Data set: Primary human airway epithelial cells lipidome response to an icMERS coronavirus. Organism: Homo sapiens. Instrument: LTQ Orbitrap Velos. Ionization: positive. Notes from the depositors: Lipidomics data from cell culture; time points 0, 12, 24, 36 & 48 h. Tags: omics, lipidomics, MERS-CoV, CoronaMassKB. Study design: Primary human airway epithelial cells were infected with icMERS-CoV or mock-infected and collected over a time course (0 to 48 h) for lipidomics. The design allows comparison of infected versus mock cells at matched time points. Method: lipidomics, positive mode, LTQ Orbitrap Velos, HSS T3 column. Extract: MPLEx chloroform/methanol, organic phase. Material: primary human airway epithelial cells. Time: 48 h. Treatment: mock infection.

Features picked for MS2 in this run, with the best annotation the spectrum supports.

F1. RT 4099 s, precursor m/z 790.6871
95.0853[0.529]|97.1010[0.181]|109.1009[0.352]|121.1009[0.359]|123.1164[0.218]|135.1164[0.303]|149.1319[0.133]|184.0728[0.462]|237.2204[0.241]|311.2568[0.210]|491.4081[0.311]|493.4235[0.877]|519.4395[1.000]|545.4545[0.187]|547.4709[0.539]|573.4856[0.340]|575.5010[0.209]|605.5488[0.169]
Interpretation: Lipid: TG 46:3 (C49H88O6, [M+NH4]+).
Peaks:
95.0853 C7H11+
97.1010 C7H13+
109.1009 C8H13+
121.1009 C9H13+
123.1164 C9H15+
135.1164 C10H15+
149.1319 C11H17+
237.2204 C16H29O+
311.2568 C19H35O3+
491.4081 C31H55O4+
493.4235 C31H57O4+
519.4395 C33H59O4+
545.4545 C35H61O4+
547.4709 C35H63O4+
573.4856 C37H65O4+
575.5010 C37H67O4+
605.5488 C39H73O4+

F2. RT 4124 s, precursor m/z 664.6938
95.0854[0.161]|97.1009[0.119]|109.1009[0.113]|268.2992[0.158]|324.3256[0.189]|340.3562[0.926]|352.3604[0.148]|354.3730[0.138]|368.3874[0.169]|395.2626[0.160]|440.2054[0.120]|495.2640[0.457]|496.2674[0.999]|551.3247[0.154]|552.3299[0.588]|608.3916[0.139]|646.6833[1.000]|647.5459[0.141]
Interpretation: Ion C44H90NO2+, likely [M+H]+ of C44H89NO2; structure open. (p = 0.92).
Peaks:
95.0854 C7H11+
97.1009 C7H13+
109.1009 C8H13+
268.2992 C18H38N+
324.3256 C21H42NO+
340.3562 C22H46NO+
354.3730 C23H48NO+
368.3874 C24H50NO+
646.6833 C44H88NO+

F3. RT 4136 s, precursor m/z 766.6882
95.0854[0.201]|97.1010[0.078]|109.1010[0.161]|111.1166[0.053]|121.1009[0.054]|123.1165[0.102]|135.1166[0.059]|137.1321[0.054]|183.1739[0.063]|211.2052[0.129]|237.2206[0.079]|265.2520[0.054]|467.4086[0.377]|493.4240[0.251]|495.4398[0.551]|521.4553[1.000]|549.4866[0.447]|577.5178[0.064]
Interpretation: Level 3: TG 44:1 | C47H88O6 | [M+NH4]+.
Peaks:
95.0854 C7H11+
97.1010 C7H13+
109.1010 C8H13+
111.1166 C8H15+
121.1009 C9H13+
123.1165 C9H15+
135.1166 C10H15+
137.1321 C10H17+
183.1739 C12H23O+
211.2052 C14H27O+
237.2206 C16H29O+
265.2520 C18H33O+
467.4086 C29H55O4+
493.4240 C31H57O4+
495.4398 C31H59O4+
521.4553 C33H61O4+
549.4866 C35H65O4+
577.5178 C37H69O4+

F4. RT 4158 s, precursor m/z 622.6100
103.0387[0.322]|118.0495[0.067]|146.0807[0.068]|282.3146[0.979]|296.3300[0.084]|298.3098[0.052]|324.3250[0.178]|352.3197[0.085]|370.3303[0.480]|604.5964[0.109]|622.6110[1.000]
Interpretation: Formula C40H79NO3 ([M+H]+), rings plus double bonds: 2. No structure assigned.
Peaks:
103.0387 C4H7O3+
118.0495 C4H8NO3+
146.0807 C6H12NO3+
282.3146 C19H40N+
296.3300 C20H42N+
298.3098 C19H40NO+
324.3250 C21H42NO+
352.3197 C22H42NO2+
370.3303 C22H44NO3+
622.6110 C40H80NO3+ precursor

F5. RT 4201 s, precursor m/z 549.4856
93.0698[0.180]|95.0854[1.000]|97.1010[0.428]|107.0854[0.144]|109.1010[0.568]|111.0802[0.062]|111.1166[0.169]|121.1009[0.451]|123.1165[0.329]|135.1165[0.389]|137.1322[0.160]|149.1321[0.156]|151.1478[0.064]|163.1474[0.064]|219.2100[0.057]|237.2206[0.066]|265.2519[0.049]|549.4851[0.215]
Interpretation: The ion is C35H65O4+. Likely class: Glycerolipids. (p = 0.99).
Peaks:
93.0698 C7H9+
95.0854 C7H11+
97.1010 C7H13+
107.0854 C8H11+
109.1010 C8H13+
111.0802 C7H11O+
111.1166 C8H15+
121.1009 C9H13+
123.1165 C9H15+
135.1165 C10H15+
137.1322 C10H17+
149.1321 C11H17+
151.1478 C11H19+
163.1474 C12H19+
219.2100 C16H27+
237.2206 C16H29O+
265.2519 C18H33O+
549.4851 C35H65O4+ precursor

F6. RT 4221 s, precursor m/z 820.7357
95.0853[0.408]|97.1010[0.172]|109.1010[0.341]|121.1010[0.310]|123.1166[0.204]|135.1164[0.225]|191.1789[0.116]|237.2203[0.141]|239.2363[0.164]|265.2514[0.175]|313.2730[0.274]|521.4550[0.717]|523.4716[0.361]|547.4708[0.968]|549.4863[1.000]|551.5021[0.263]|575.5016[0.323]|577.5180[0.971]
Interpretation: triacylglycerol; TG 48:2; C51H94O6; [M+NH4]+.
Peaks:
95.0853 C7H11+
97.1010 C7H13+
109.1010 C8H13+
121.1010 C9H13+
123.1166 C9H15+
135.1164 C10H15+
191.1789 C14H23+
237.2203 C16H29O+
239.2363 C16H31O+
265.2514 C18H33O+
313.2730 C19H37O3+
521.4550 C33H61O4+
523.4716 C33H63O4+
547.4708 C35H63O4+
549.4863 C35H65O4+
551.5021 C35H67O4+
575.5016 C37H67O4+
577.5180 C37H69O4+

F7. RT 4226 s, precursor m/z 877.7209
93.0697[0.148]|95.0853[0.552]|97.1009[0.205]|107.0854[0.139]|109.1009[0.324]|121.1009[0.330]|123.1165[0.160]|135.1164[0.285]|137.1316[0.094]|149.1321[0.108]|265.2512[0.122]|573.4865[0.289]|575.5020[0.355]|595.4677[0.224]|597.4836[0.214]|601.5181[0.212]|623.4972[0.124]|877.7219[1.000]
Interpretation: Ion C55H98NaO6+, likely [M+Na]+ of C55H98O6; structure open. Likely class: Glycerolipids. (p = 0.94).
Peaks:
93.0697 C7H9+
95.0853 C7H11+
97.1009 C7H13+
107.0854 C8H11+
109.1009 C8H13+
121.1009 C9H13+
123.1165 C9H15+
135.1164 C10H15+
137.1316 C10H17+
149.1321 C11H17+
265.2512 C18H33O+
595.4677 C37H64NaO4+
623.4972 C39H68NaO4+
877.7219 C55H98NaO6+ precursor

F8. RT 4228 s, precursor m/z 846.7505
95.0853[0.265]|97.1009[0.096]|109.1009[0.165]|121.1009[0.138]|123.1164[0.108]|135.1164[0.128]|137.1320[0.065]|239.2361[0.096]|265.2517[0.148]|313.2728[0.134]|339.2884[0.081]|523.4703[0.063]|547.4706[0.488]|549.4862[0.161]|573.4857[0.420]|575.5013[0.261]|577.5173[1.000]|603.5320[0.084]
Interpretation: [M+NH4]+ of TG 50:3, C53H96O6 (rule-based lipid annotation).
Peaks:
95.0853 C7H11+
97.1009 C7H13+
109.1009 C8H13+
121.1009 C9H13+
123.1164 C9H15+
135.1164 C10H15+
137.1320 C10H17+
239.2361 C16H31O+
265.2517 C18H33O+
313.2728 C19H37O3+
339.2884 C21H39O3+
523.4703 C33H63O4+
547.4706 C35H63O4+
549.4862 C35H65O4+
573.4857 C37H65O4+
575.5013 C37H67O4+
577.5173 C37H69O4+
603.5320 C39H71O4+

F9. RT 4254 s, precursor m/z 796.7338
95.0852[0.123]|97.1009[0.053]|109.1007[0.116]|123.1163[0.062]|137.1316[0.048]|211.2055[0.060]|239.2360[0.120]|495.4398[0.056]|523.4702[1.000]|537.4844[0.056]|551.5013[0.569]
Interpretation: [M+NH4]+ of TG 46:0, C49H94O6 (rule-based lipid annotation). Only the total of carbons and double bonds is known.
Peaks:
95.0852 C7H11+
97.1009 C7H13+
109.1007 C8H13+
123.1163 C9H15+
137.1316 C10H17+
211.2055 C14H27O+
239.2360 C16H31O+
495.4398 C31H59O4+
523.4702 C33H63O4+
537.4844 C34H65O4+
551.5013 C35H67O4+

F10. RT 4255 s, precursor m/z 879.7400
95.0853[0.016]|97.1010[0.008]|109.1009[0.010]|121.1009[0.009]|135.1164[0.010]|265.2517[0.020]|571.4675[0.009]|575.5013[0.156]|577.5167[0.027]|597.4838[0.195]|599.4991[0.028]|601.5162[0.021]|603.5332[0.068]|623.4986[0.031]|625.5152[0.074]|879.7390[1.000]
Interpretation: Ion C55H100NaO6+, likely [M+Na]+ of C55H100O6; structure open. Likely class: Glycerolipids. (p = 0.98).
Peaks:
95.0853 C7H11+
97.1010 C7H13+
109.1009 C8H13+
121.1009 C9H13+
135.1164 C10H15+
265.2517 C18H33O+
571.4675 C35H64NaO4+
623.4986 C39H68NaO4+
879.7390 C55H100NaO6+ precursor

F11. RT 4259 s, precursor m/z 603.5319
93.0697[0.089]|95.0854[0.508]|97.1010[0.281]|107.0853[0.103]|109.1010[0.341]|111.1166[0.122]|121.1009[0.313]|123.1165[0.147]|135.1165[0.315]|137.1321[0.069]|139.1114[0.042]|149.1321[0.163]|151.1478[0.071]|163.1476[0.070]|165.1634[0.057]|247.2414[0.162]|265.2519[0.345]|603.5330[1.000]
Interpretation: Ion C39H71O4+, likely [M+H-H2O]+ of C39H72O5; structure open. Likely class: Glycerolipids. (p = 0.96).
Peaks:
93.0697 C7H9+
95.0854 C7H11+
97.1010 C7H13+
107.0853 C8H11+
109.1010 C8H13+
111.1166 C8H15+
121.1009 C9H13+
123.1165 C9H15+
135.1165 C10H15+
137.1321 C10H17+
139.1114 C9H15O+
149.1321 C11H17+
151.1478 C11H19+
163.1476 C12H19+
165.1634 C12H21+
247.2414 C18H31+
265.2519 C18H33O+
603.5330 C39H71O4+ precursor

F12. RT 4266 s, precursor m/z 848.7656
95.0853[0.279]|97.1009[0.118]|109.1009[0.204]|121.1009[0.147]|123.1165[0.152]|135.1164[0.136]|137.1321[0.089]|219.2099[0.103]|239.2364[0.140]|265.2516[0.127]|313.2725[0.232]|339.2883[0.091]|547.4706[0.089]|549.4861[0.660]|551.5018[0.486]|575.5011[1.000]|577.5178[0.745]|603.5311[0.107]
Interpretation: Lipid: TG 50:2 (C53H98O6, [M+NH4]+).
Peaks:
95.0853 C7H11+
97.1009 C7H13+
109.1009 C8H13+
121.1009 C9H13+
123.1165 C9H15+
135.1164 C10H15+
137.1321 C10H17+
219.2099 C16H27+
239.2364 C16H31O+
265.2516 C18H33O+
313.2725 C19H37O3+
339.2883 C21H39O3+
547.4706 C35H63O4+
549.4861 C35H65O4+
551.5018 C35H67O4+
575.5011 C37H67O4+
577.5178 C37H69O4+
603.5311 C39H71O4+

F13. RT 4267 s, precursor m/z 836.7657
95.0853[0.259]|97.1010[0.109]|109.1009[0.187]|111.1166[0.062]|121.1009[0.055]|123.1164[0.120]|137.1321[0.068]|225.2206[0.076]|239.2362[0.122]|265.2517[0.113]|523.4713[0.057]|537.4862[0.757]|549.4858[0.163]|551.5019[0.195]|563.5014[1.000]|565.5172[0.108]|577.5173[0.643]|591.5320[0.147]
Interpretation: triacylglycerol; TG 49:1; C52H98O6; [M+NH4]+. Sum composition; the individual chains are not resolved.
Peaks:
95.0853 C7H11+
97.1010 C7H13+
109.1009 C8H13+
111.1166 C8H15+
121.1009 C9H13+
123.1164 C9H15+
137.1321 C10H17+
225.2206 C15H29O+
239.2362 C16H31O+
265.2517 C18H33O+
523.4713 C33H63O4+
537.4862 C34H65O4+
549.4858 C35H65O4+
551.5019 C35H67O4+
563.5014 C36H67O4+
565.5172 C36H69O4+
577.5173 C37H69O4+
591.5320 C38H71O4+

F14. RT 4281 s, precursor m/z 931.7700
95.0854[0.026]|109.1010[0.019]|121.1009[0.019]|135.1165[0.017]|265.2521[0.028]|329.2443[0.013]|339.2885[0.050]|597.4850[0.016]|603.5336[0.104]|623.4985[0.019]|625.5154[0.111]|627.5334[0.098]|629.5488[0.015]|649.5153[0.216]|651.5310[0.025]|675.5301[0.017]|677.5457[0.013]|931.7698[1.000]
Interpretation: Ion C59H104NaO6+, likely [M+Na]+ of C59H104O6; structure open. Likely class: Glycerolipids. (p = 0.93).
Peaks:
95.0854 C7H11+
109.1010 C8H13+
121.1009 C9H13+
135.1165 C10H15+
265.2521 C18H33O+
329.2443 C20H34NaO2+
339.2885 C21H39O3+
623.4985 C39H68NaO4+
675.5301 C43H72NaO4+
931.7698 C59H104NaO6+ precursor

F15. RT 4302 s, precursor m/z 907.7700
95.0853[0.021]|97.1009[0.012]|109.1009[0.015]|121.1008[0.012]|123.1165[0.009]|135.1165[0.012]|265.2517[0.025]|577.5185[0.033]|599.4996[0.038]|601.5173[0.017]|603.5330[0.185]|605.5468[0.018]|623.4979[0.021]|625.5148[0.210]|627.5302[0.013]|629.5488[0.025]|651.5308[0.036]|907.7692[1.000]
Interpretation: Best ion formula, uncertain: C57H104NaO6+.
Peaks:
95.0853 C7H11+
97.1009 C7H13+
109.1009 C8H13+
121.1008 C9H13+
123.1165 C9H15+
135.1165 C10H15+
265.2517 C18H33O+
577.5185 C37H69O4+
623.4979 C39H68NaO4+
651.5308 C41H72NaO4+
907.7692 C57H104NaO6+ precursor

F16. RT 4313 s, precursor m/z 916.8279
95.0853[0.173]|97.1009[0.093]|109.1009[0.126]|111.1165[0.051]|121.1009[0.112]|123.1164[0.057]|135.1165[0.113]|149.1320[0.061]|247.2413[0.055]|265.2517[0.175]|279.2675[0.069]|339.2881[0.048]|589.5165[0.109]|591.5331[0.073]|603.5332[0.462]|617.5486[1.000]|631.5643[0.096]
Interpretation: triacylglycerol; TG 55:3; C58H106O6; [M+NH4]+.
Peaks:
95.0853 C7H11+
97.1009 C7H13+
109.1009 C8H13+
111.1165 C8H15+
121.1009 C9H13+
123.1164 C9H15+
135.1165 C10H15+
149.1320 C11H17+
247.2413 C18H31+
265.2517 C18H33O+
279.2675 C19H35O+
339.2881 C21H39O3+
589.5165 C38H69O4+
591.5331 C38H71O4+
603.5332 C39H71O4+
617.5486 C40H73O4+
631.5643 C41H75O4+

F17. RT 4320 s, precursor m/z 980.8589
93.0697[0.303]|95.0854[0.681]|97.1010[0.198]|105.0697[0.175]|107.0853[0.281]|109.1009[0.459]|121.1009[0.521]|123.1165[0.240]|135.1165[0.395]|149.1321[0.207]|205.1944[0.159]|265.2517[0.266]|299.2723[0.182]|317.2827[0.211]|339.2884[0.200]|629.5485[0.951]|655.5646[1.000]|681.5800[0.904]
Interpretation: [M+NH4]+ of TG 60:6, C63H110O6 (rule-based lipid annotation).
Peaks:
93.0697 C7H9+
95.0854 C7H11+
97.1010 C7H13+
105.0697 C8H9+
107.0853 C8H11+
109.1009 C8H13+
121.1009 C9H13+
123.1165 C9H15+
135.1165 C10H15+
149.1321 C11H17+
205.1944 C15H25+
265.2517 C18H33O+
299.2723 C22H35+
317.2827 C22H37O+
339.2884 C21H39O3+
629.5485 C41H73O4+
655.5646 C43H75O4+
681.5800 C45H77O4+

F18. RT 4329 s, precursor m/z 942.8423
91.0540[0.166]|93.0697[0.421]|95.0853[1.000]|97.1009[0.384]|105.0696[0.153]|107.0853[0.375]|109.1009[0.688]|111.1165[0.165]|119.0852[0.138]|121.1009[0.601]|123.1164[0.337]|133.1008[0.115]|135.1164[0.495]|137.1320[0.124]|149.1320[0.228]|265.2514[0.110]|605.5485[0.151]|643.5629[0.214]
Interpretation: triacylglycerol; TG 57:4; C60H108O6; [M+NH4]+.
Peaks:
91.0540 C7H7+
93.0697 C7H9+
95.0853 C7H11+
97.1009 C7H13+
105.0696 C8H9+
107.0853 C8H11+
109.1009 C8H13+
111.1165 C8H15+
119.0852 C9H11+
121.1009 C9H13+
123.1164 C9H15+
133.1008 C10H13+
135.1164 C10H15+
137.1320 C10H17+
149.1320 C11H17+
265.2514 C18H33O+
605.5485 C39H73O4+
643.5629 C42H75O4+

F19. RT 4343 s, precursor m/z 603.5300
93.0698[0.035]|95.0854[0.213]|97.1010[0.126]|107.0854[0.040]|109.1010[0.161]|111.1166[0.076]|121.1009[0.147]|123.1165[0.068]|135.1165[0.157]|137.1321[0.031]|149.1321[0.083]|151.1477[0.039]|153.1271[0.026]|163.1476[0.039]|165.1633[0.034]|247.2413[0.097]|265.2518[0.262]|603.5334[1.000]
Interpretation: The ion is C39H71O4+. Likely class: Glycerolipids. (p = 1.00).
Peaks:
93.0698 C7H9+
95.0854 C7H11+
97.1010 C7H13+
107.0854 C8H11+
109.1010 C8H13+
111.1166 C8H15+
121.1009 C9H13+
123.1165 C9H15+
135.1165 C10H15+
137.1321 C10H17+
149.1321 C11H17+
151.1477 C11H19+
153.1271 C10H17O+
163.1476 C12H19+
165.1633 C12H21+
247.2413 C18H31+
265.2518 C18H33O+
603.5334 C39H71O4+ precursor

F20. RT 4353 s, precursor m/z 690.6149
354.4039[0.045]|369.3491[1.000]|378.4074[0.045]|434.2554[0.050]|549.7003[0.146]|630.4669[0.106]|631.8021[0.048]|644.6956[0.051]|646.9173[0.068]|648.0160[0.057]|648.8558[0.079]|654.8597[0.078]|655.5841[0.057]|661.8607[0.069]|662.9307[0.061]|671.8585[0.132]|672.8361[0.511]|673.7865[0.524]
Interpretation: Lipid: CE 20:4 (C47H76O2, [M+NH4]+).
Peaks:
369.3491 C27H45+
378.4074 C26H52N+

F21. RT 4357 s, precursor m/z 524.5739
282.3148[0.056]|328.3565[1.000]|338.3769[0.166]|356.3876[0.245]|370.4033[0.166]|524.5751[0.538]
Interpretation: The ion is C35H74NO+. Likely class: Organonitrogen compounds. (p = 0.98).
Peaks:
282.3148 C19H40N+
328.3565 C21H46NO+
338.3769 C23H48N+
356.3876 C23H50NO+
370.4033 C24H52NO+
524.5751 C35H74NO+ precursor

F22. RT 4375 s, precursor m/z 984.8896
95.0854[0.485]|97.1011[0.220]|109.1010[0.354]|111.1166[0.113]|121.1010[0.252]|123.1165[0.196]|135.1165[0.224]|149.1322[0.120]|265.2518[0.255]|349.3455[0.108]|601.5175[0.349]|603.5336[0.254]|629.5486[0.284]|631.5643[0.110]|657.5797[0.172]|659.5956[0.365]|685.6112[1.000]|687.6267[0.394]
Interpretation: Level 3: TG 60:4 | C63H114O6 | [M+NH4]+.
Peaks:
95.0854 C7H11+
97.1011 C7H13+
109.1010 C8H13+
111.1166 C8H15+
121.1010 C9H13+
123.1165 C9H15+
135.1165 C10H15+
149.1322 C11H17+
265.2518 C18H33O+
349.3455 C24H45O+
601.5175 C39H69O4+
603.5336 C39H71O4+
629.5486 C41H73O4+
631.5643 C41H75O4+
657.5797 C43H77O4+
659.5956 C43H79O4+
685.6112 C45H81O4+
687.6267 C45H83O4+

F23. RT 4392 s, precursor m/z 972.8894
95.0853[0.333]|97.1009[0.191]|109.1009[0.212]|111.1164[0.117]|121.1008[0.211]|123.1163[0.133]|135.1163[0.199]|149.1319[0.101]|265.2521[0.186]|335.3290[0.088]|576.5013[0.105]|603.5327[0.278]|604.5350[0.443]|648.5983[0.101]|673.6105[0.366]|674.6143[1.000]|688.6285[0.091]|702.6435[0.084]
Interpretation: Lipid: TG 59:3 (C62H114O6, [M+NH4]+). Only the total of carbons and double bonds is known.
Peaks:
95.0853 C7H11+
97.1009 C7H13+
109.1009 C8H13+
111.1164 C8H15+
121.1008 C9H13+
123.1163 C9H15+
135.1163 C10H15+
149.1319 C11H17+
265.2521 C18H33O+
335.3290 C23H43O+
603.5327 C39H71O4+
673.6105 C44H81O4+

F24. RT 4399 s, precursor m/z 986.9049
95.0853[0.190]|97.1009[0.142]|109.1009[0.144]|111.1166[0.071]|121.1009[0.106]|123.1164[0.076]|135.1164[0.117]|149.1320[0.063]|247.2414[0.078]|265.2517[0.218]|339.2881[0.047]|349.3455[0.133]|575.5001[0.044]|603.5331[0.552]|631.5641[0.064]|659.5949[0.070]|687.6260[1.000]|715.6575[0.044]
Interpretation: Lipid: TG 60:3 (C63H116O6, [M+NH4]+).
Peaks:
95.0853 C7H11+
97.1009 C7H13+
109.1009 C8H13+
111.1166 C8H15+
121.1009 C9H13+
123.1164 C9H15+
135.1164 C10H15+
149.1320 C11H17+
247.2414 C18H31+
265.2517 C18H33O+
339.2881 C21H39O3+
349.3455 C24H45O+
575.5001 C37H67O4+
603.5331 C39H71O4+
631.5641 C41H75O4+
659.5949 C43H79O4+
687.6260 C45H83O4+
715.6575 C47H87O4+

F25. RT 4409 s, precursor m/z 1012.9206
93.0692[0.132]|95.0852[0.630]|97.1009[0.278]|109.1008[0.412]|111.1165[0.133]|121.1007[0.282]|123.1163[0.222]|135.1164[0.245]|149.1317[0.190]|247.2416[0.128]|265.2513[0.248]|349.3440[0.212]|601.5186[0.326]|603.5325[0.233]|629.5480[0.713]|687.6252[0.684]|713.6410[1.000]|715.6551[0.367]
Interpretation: Level 3: TG 62:4 | C65H118O6 | [M+NH4]+.
Peaks:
93.0692 C7H9+
95.0852 C7H11+
97.1009 C7H13+
109.1008 C8H13+
111.1165 C8H15+
121.1007 C9H13+
123.1163 C9H15+
135.1164 C10H15+
149.1317 C11H17+
247.2416 C18H31+
265.2513 C18H33O+
349.3440 C24H45O+
601.5186 C39H69O4+
603.5325 C39H71O4+
629.5480 C41H73O4+
687.6252 C45H83O4+
713.6410 C47H85O4+
715.6551 C47H87O4+

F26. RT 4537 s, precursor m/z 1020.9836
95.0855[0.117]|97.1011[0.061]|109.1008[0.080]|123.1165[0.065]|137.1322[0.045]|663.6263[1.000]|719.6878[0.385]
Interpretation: Level 3: TG 62:0 | C65H126O6 | [M+NH4]+.
Peaks:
95.0855 C7H11+
97.1011 C7H13+
109.1008 C8H13+
123.1165 C9H15+
137.1322 C10H17+
663.6263 C43H83O4+
719.6878 C47H91O4+

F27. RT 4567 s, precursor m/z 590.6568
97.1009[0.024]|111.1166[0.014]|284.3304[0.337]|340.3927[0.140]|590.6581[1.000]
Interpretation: The ion is C41H84N+. Likely class: Organonitrogen compounds. (p = 0.94).
Peaks:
97.1009 C7H13+
111.1166 C8H15+
284.3304 C19H42N+
340.3927 C23H50N+
590.6581 C41H84N+ precursor
Chance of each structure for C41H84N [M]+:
[(Z)-docos-13-enyl]-heptadecyl-dimethylazanium, CCCCCCCCC=CCCCCCCCCCCCC[N+](C)(C)CCCCCCCCCCCCCCCCC (0.20)
not listed (0.80)

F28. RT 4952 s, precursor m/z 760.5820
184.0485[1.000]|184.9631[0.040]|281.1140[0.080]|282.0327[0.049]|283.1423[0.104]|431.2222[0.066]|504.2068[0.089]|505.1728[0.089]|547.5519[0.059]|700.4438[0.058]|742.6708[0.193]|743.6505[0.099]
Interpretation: The ion is C42H83NO8P+. Likely class: Glycerophospholipids. (p = 0.92).
Peaks:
281.1140 C11H22O6P+
